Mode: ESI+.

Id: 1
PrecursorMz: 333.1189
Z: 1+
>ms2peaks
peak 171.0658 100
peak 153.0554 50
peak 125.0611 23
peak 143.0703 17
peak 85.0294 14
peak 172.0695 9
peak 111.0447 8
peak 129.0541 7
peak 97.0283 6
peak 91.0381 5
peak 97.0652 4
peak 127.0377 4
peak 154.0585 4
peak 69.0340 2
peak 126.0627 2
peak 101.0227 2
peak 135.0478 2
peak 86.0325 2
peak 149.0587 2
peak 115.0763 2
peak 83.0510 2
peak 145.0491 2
Ion formula C14H21O9+; adduct and structure open. Confidence 0.99. RT = 3.3 min.
Assigned peaks: 171.0658 C8H11O4+ (C6H10O5 lost); 153.0554 C8H9O3+ (C6H12O6 lost); 143.0703 C7H11O3+ (C7H10O6 lost); 125.0611 C7H9O2+; 111.0447 C6H7O2+; 97.0652 C6H9O+; 97.0283 C5H5O2+; 85.0294 C4H5O2+

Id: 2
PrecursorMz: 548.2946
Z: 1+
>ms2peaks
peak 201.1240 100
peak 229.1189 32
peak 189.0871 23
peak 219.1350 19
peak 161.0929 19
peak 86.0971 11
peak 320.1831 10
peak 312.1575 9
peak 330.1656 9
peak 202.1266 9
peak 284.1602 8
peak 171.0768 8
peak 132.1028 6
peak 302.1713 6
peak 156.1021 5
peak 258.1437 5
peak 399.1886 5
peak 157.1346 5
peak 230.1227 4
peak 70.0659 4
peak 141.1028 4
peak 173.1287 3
Likely formula C23H41N5O10 ([M+H]+, ion C23H42N5O10+). Confidence 0.99. RT = 3.4 min.
Assigned peaks: 399.1886 C17H27N4O7+ (C6H15NO3 lost); 320.1831 C13H26N3O6+; 312.1575 C14H22N3O5+; 302.1713 C13H24N3O5+; 258.1437 C6H20N5O6+; 229.1189 C10H17N2O4+; 219.1350 C9H19N2O4+; 201.1240 C9H17N2O3+; 189.0871 C7H13N2O4+; 171.0768 C7H11N2O3+; 161.0929 C6H13N2O3+; 157.1346 C8H17N2O+; 156.1021 C8H14NO2+; 132.1028 C6H14NO2+; 86.0971 C5H12N+

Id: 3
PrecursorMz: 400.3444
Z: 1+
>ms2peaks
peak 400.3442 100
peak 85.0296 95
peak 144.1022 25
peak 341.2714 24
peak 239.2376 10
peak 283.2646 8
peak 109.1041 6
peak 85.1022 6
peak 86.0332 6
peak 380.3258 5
acylcarnitine; CAR 16:0; C23H45NO4; [M+H]+. RT = 7.0 min.
Assigned peaks: 400.3442 C23H46NO4+ (precursor); 341.2714 C20H37O4+ (C3H9N lost); 283.2646 C18H35O2+ (C5H11NO2 lost); 239.2376 C16H31O+ (C7H15NO3 lost); 144.1022 C7H14NO2+; 85.1022 C6H13+; 85.0296 C4H5O2+

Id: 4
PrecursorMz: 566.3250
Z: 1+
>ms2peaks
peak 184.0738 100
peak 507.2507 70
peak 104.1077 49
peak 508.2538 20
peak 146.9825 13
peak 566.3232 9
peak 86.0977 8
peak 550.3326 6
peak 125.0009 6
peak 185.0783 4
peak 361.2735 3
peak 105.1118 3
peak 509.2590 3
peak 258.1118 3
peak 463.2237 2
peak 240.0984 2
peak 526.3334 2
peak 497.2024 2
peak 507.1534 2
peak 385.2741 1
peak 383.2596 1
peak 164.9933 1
Ion formula C28H50NNaO7P+; adduct and structure open. Confidence 1.00. RT = 6.5 min.
Assigned peaks: 566.3232 C28H50NNaO7P+ (precursor); 507.2507 C25H41NaO7P+ (C3H9N lost); 146.9825 C2H5NaO4P+; 104.1077 C5H14NO+; 86.0977 C5H12N+

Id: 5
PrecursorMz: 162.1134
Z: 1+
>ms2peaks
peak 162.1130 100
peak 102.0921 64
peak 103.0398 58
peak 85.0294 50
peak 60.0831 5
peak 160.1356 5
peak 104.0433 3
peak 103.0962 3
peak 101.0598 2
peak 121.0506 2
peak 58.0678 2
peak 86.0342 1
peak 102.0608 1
Ion formula C7H16NO3+; adduct and structure open. Confidence 1.00. RT = 0.3 min.
Assigned peaks: 162.1130 C7H16NO3+ (precursor); 103.0398 C4H7O3+ (C3H9N lost); 102.0921 C5H12NO+ (C2H4O2 lost); 85.0294 C4H5O2+ (C3H11NO lost)

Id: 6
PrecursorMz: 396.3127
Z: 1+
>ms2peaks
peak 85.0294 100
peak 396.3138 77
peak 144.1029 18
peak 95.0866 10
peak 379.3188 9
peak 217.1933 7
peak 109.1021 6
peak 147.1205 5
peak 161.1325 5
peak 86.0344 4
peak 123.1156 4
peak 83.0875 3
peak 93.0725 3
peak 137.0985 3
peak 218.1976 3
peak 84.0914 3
Ion formula C23H42NO4+; adduct and structure open. Confidence 1.00. RT = 6.2 min.
Assigned peaks: 396.3138 C23H42NO4+ (precursor); 161.1325 C12H17+; 144.1029 C7H14NO2+; 109.1021 C8H13+; 95.0866 C7H11+; 85.0294 C4H5O2+

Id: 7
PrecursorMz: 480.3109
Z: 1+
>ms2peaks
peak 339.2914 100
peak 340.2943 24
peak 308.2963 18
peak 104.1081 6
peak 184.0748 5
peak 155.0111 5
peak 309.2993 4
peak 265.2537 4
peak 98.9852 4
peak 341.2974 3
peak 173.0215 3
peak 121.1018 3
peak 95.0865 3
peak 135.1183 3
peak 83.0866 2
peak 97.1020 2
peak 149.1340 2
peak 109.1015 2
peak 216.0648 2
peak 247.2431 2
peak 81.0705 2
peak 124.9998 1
Ion formula C23H47NO7P+; adduct and structure open. Confidence 1.00. RT = 6.8 min.
Assigned peaks: 339.2914 C21H39O3+ (C2H8NO4P lost); 308.2963 C20H38NO+ (C3H9O6P lost); 184.0748 C5H15NO4P+; 155.0111 C3H8O5P+; 104.1081 C5H14NO+

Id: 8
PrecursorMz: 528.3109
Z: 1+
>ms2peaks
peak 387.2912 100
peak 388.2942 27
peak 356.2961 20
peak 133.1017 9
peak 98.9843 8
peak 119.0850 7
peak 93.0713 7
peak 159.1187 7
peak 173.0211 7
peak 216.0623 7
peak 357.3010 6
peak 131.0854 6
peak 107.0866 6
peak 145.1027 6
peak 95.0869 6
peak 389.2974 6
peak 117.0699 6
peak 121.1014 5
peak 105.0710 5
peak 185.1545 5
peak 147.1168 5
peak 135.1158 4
Level 3: LPE 22:5 | C27H46NO7P | [M+H]+. RT = 6.6 min.
Assigned peaks: 387.2912 C25H39O3+ (C2H8NO4P lost); 356.2961 C24H38NO+ (C3H9O6P lost); 185.1545 C11H21O2+; 173.0211 C3H10O6P+; 147.1168 C11H15+; 145.1027 C11H13+; 133.1017 C10H13+; 131.0854 C10H11+; 121.1014 C9H13+; 117.0699 C9H9+; 107.0866 C8H11+; 105.0710 C8H9+; 98.9843 H4O4P+; 95.0869 C7H11+; 93.0713 C7H9+

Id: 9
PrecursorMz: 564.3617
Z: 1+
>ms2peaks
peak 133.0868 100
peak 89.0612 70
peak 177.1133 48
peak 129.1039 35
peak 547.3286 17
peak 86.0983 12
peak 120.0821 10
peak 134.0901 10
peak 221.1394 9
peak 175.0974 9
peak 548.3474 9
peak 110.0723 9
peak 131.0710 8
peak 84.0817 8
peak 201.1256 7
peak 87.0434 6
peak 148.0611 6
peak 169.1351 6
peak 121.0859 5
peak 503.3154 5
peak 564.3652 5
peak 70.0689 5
Ion formula C24H54NO13+; adduct and structure open. Confidence 1.00. RT = 3.6 min.
Assigned peaks: 564.3652 C24H54NO13+ (precursor); 221.1394 C10H21O5+; 177.1133 C8H17O4+; 175.0974 C8H15O4+; 133.0868 C6H13O3+; 131.0710 C6H11O3+; 121.0859 C5H13O3+; 89.0612 C4H9O2+

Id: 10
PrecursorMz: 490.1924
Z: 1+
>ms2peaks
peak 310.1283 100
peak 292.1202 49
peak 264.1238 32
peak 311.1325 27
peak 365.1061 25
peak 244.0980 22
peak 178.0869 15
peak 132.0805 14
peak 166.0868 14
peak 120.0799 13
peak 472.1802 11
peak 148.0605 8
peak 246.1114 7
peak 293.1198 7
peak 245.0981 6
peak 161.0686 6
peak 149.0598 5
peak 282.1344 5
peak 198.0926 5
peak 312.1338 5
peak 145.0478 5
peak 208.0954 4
Likely formula C21H31NO12 ([M+H]+, ion C21H32NO12+). Confidence 0.97. RT = 0.6 min.
Candidates for C21H31NO12 [M+H]+, with the chance of each: O=C(O)C(Cc1ccccc1)NCC1(O)OCC(O)C(OC2OC(CO)C(O)C(O)C2O)C1O (0.24); O=C(O)C(Cc1ccccc1)NCC1(O)OC(CO)C(OC2OC(CO)C(O)C(O)C2O)C1O (in silico) (0.06); other (0.70)
Assigned peaks: 293.1198 C19H17O3+ (C2H15NO9 lost); 292.1202 C15H18NO5+ (C6H14O7 lost); 282.1344 C14H20NO5+; 264.1238 C14H18NO4+; 245.0981 C18H13O+; 244.0980 C14H14NO3+; 198.0926 C13H12NO+; 178.0869 C10H12NO2+; 166.0868 C9H12NO2+; 149.0598 C9H9O2+; 148.0605 C5H10NO4+

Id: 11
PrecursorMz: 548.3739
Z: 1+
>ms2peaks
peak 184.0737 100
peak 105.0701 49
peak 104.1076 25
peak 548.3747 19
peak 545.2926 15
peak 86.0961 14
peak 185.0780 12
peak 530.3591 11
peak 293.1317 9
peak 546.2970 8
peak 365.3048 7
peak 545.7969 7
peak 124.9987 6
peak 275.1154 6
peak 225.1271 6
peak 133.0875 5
lysophosphatidylcholine; LPC 20:2; C28H54NO7P; [M+H]+. Double-bond position and branching are not determined. RT = 7.0 min.
Assigned peaks: 548.3747 C28H55NO7P+ (precursor); 293.1317 C16H22O3P+; 225.1271 C9H22O4P+; 184.0737 C5H15NO4P+; 105.0701 C8H9+; 104.1076 C5H14NO+; 86.0961 C5H12N+

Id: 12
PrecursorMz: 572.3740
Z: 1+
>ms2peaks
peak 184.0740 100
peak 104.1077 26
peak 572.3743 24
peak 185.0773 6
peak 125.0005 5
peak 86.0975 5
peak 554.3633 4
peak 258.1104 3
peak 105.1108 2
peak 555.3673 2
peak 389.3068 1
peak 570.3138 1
Level 3: LPC 22:4 | C30H54NO7P | [M+H]+. RT = 6.9 min.
Assigned peaks: 572.3743 C30H55NO7P+ (precursor); 184.0740 C5H15NO4P+; 125.0005 C2H6O4P+; 104.1077 C5H14NO+; 86.0975 C5H12N+

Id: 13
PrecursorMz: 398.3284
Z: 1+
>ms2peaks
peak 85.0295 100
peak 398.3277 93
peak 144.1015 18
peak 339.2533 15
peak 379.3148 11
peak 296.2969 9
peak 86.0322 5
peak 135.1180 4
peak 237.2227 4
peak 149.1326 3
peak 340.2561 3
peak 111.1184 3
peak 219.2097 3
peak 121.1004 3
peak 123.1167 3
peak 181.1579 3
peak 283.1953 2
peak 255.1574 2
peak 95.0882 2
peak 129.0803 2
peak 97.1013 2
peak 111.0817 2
acylcarnitine; CAR 16:1; C23H43NO4; [M+H]+. RT = 6.6 min.
Assigned peaks: 398.3277 C23H44NO4+ (precursor); 339.2533 C20H35O4+ (C3H9N lost); 296.2969 C19H38NO+ (C4H6O3 lost); 135.1180 C10H15+; 85.0295 C4H5O2+

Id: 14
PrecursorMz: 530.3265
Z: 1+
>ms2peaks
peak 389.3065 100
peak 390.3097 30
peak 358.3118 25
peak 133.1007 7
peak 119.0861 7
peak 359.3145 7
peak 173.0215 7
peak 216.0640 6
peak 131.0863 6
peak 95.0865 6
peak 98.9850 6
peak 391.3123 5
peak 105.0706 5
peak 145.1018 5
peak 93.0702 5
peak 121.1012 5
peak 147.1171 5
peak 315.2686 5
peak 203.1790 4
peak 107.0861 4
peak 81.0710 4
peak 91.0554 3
lysophosphatidylethanolamine; LPE 22:4; C27H48NO7P; [M+H]+. RT = 6.9 min.
Assigned peaks: 389.3065 C25H41O3+ (C2H8NO4P lost); 358.3118 C24H40NO+ (C3H9O6P lost); 315.2686 C22H35O+; 216.0640 C5H15NO6P+; 173.0215 C3H10O6P+; 147.1171 C11H15+; 145.1018 C11H13+; 131.0863 C10H11+; 121.1012 C9H13+; 119.0861 C9H11+; 105.0706 C8H9+; 98.9850 H4O4P+; 95.0865 C7H11+; 93.0702 C7H9+

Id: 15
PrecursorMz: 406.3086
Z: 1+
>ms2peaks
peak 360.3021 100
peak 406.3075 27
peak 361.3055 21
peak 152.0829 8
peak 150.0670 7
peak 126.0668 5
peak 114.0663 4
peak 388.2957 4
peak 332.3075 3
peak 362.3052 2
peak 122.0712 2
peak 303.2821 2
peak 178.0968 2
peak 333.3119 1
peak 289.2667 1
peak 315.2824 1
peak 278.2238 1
Likely formula C23H39N3O3 ([M+H]+, ion C23H40N3O3+). Confidence 0.92. RT = 7.3 min.
Assigned peaks: 406.3075 C23H40N3O3+ (precursor); 360.3021 C22H38N3O+ (CH2O2 lost); 152.0829 C7H10N3O+; 150.0670 C7H8N3O+; 126.0668 C5H8N3O+

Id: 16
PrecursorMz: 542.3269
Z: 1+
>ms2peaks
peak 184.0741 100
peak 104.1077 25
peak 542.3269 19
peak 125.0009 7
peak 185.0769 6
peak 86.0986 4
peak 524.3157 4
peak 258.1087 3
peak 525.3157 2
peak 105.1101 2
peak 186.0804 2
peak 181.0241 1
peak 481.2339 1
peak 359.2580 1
Level 3: LPC 20:5 | C28H48NO7P | [M+H]+. RT = 6.2 min.
Assigned peaks: 542.3269 C28H49NO7P+ (precursor); 184.0741 C5H15NO4P+; 125.0009 C2H6O4P+; 104.1077 C5H14NO+

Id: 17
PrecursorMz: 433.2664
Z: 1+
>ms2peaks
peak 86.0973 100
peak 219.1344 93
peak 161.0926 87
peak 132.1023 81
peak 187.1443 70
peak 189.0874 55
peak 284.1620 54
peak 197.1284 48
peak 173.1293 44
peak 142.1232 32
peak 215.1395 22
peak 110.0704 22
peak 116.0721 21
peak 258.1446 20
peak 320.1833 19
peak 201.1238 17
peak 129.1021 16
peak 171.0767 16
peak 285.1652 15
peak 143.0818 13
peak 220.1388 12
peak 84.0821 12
Likely formula C19H36N4O7 ([M+H]+, ion C19H37N4O7+). Confidence 0.97. RT = 3.2 min.
Assigned peaks: 320.1833 C13H26N3O6+ (C6H11NO lost); 284.1620 C13H22N3O4+ (C6H15NO3 lost); 219.1344 C9H19N2O4+; 215.1395 C10H19N2O3+; 201.1238 C9H17N2O3+; 197.1284 C10H17N2O2+; 189.0874 C7H13N2O4+; 187.1443 C9H19N2O2+; 173.1293 C8H17N2O2+; 171.0767 C7H11N2O3+; 161.0926 C6H13N2O3+; 143.0818 C6H11N2O2+; 142.1232 C8H16NO+; 132.1023 C6H14NO2+; 129.1021 C6H13N2O+; 116.0721 C5H10NO2+; 86.0973 C5H12N+; 84.0821 C5H10N+

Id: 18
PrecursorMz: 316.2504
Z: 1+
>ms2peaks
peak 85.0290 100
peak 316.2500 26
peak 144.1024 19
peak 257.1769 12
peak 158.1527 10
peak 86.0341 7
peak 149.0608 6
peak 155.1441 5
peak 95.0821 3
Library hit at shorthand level: CAR 10:0 | C17H33NO4 | [M+H]+. RT = 5.1 min.
Assigned peaks: 316.2500 C17H34NO4+ (precursor); 257.1769 C14H25O4+ (C3H9N lost); 155.1441 C10H19O+ (C7H15NO3 lost); 144.1024 C7H14NO2+ (C10H20O2 lost); 85.0290 C4H5O2+

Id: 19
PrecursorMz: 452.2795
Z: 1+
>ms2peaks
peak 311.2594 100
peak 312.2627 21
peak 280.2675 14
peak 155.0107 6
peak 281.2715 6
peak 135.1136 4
[M+H]+ of LPE 16:1, C21H42NO7P (rule-based lipid annotation). RT = 6.2 min.
Assigned peaks: 311.2594 C19H35O3+ (C2H8NO4P lost); 155.0107 C3H8O5P+

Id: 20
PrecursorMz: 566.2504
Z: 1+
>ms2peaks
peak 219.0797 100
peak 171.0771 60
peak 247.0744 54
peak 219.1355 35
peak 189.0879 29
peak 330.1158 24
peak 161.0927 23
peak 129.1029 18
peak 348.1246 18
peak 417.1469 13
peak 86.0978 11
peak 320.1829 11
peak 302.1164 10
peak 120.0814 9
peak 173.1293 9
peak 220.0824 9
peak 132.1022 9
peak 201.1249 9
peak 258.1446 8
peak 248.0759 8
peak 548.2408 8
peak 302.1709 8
Likely formula C22H39N5O10S ([M+H]+, ion C22H40N5O10S+). Confidence 0.98. RT = 3.2 min.
Assigned peaks: 548.2408 C22H38N5O9S+ (H2O lost); 417.1469 C16H25N4O7S+ (C6H15NO3 lost); 348.1246 C13H22N3O6S+; 330.1158 C9H20N3O10+; 302.1709 C17H24N3S+; 219.1355 C9H19N2O4+; 201.1249 C9H17N2O3+; 189.0879 C7H13N2O4+; 173.1293 C8H17N2O2+; 171.0771 C7H11N2O3+; 161.0927 C6H13N2O3+; 132.1022 C6H14NO2+; 129.1029 C6H13N2O+; 120.0814 C8H10N+; 86.0978 C5H12N+

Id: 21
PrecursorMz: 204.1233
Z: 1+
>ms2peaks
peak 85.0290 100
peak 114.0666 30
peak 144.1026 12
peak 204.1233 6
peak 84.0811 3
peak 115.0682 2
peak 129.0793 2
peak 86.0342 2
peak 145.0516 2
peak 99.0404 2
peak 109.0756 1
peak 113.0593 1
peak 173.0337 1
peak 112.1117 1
Ion formula C9H18NO4+; adduct and structure open. Confidence 1.00. RT = 0.3 min.
Assigned peaks: 204.1233 C9H18NO4+ (precursor); 144.1026 C7H14NO2+ (C2H4O2 lost); 85.0290 C4H5O2+ (C5H13NO2 lost)

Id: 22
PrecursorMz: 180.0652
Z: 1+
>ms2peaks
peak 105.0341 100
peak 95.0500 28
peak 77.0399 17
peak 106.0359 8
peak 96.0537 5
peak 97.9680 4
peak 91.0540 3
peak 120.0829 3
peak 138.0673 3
Ion formula C9H10NO3+; adduct and structure open. Confidence 1.00. RT = 2.4 min.
Assigned peaks: 105.0341 C7H5O+ (C2H5NO2 lost); 95.0500 C6H7O+ (C3H3NO2 lost); 77.0399 C6H5+ (C3H5NO3 lost)

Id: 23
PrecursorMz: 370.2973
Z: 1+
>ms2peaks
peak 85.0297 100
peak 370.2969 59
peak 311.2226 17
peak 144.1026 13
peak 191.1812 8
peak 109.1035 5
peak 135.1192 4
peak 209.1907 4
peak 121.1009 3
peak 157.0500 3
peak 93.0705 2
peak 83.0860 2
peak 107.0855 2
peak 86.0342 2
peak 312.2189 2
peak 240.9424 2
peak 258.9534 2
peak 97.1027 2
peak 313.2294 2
Lipid: CAR 14:1 (C21H39NO4, [M+H]+). RT = 6.0 min.
Assigned peaks: 370.2969 C21H40NO4+ (precursor); 311.2226 C18H31O4+ (C3H9N lost); 191.1812 C14H23+ (C7H17NO4 lost); 144.1026 C7H14NO2+; 85.0297 C4H5O2+

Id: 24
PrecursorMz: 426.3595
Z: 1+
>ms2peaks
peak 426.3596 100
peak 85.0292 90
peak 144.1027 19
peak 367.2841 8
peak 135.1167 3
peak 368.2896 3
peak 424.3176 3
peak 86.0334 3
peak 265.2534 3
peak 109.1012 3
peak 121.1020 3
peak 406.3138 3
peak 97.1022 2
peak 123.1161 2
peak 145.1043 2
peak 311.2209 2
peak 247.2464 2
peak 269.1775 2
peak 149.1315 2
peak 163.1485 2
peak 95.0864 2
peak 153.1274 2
[M+H]+ of CAR 18:1, C25H47NO4; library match, given at the level the spectrum supports. RT = 7.2 min.
Assigned peaks: 426.3596 C25H48NO4+ (precursor); 367.2841 C22H39O4+ (C3H9N lost); 269.1775 C15H25O4+ (C10H23N lost); 265.2534 C18H33O+ (C7H15NO3 lost); 144.1027 C7H14NO2+; 135.1167 C10H15+; 109.1012 C8H13+; 95.0864 C7H11+; 85.0292 C4H5O2+

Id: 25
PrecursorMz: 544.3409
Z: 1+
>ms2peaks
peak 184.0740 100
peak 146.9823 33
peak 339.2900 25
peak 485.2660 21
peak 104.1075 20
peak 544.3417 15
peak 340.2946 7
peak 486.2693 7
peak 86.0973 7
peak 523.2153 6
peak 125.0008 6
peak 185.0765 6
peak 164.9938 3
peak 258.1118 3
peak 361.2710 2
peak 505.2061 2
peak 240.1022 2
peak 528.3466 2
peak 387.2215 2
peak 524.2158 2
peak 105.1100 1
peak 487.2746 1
Ion formula C26H52NNaO7P+; adduct and structure open. Confidence 0.95. RT = 6.7 min.
Assigned peaks: 544.3417 C26H52NNaO7P+ (precursor); 485.2660 C23H43NaO7P+ (C3H9N lost); 146.9823 C2H5NaO4P+; 104.1075 C5H14NO+; 86.0973 C5H12N+

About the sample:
Source given for the study: food metagenome
Mass spectrometer: maXis
Preparation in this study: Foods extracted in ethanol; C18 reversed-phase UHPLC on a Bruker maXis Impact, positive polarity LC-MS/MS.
Study design: Untargeted LC-MS/MS metabolomics of simple and complex foods extracted in ethanol, part of a global food survey (plate 1). Samples were run at different dilutions alongside solvent blanks and standard mixes.
Sample metadata: material: food; extract: ethanol; method: C18 RP-UHPLC, positive mode, maXis Impact; dose: 10x dilution
Title: FOOD Project - Plate 1
